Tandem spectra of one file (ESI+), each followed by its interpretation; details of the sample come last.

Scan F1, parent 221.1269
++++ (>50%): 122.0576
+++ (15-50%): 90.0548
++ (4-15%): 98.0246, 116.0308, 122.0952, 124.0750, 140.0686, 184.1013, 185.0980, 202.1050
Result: Fragments: 122.0576 C5H9NNaO+, 90.0548 C3H8NO2+. Ion formula C10H18N2NaO2+; adduct and structure open. Confidence 0.92. RT = 0.6 min

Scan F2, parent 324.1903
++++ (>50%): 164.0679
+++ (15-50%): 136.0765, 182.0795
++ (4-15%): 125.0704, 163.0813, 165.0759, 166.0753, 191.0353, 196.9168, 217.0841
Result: Not annotated. RT = 1.1 min

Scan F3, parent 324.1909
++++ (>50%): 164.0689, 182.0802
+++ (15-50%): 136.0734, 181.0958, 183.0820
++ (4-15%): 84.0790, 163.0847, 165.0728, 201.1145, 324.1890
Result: Peaks explained: 182.0802 C9H12NO3+, 181.0958 C9H13N2O2+, 164.0689 C9H10NO2+, 163.0847 C9H11N2O+. Best ion formula, uncertain: C16H26N3O4+. Confidence 0.51. RT = 2.2 min

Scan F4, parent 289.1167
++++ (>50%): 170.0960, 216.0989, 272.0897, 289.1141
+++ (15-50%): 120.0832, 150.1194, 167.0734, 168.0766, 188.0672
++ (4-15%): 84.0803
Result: Fragment formulas: 272.0897 C15H14NO4+, 216.0989 C13H14NO2+, 170.0960 C12H12N+, 84.0803 C5H10N+. C15H17N2O4+; most likely C15H16N2O4 as [M+H]+. No structure assigned. Confidence 0.80. RT = 2.3 min.
Ranked candidates for C15H16N2O4 [M+H]+: O=C(O)CCC1NC(C(=O)O)Cc2c1[nH]c1ccccc21 19%; something else 81%

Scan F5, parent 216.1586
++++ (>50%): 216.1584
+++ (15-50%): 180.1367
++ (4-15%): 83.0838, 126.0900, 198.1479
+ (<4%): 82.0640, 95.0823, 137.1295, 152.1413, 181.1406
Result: Assigned ions: 198.1479 C11H20NO2+, 180.1367 C11H18NO+, 126.0900 C7H12NO+. Ion formula C11H22NO3+; adduct and structure open. Confidence 1.00. RT = 2.5 min

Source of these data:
Sample origin: Homo sapiens
Instrument: maXis
Method: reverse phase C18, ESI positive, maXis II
Material: feces
Clinical group: liver cirrhosis
Extract: methanol-water (1:1)
Project: twin study
Keywords: fecal, NAFLD, twins
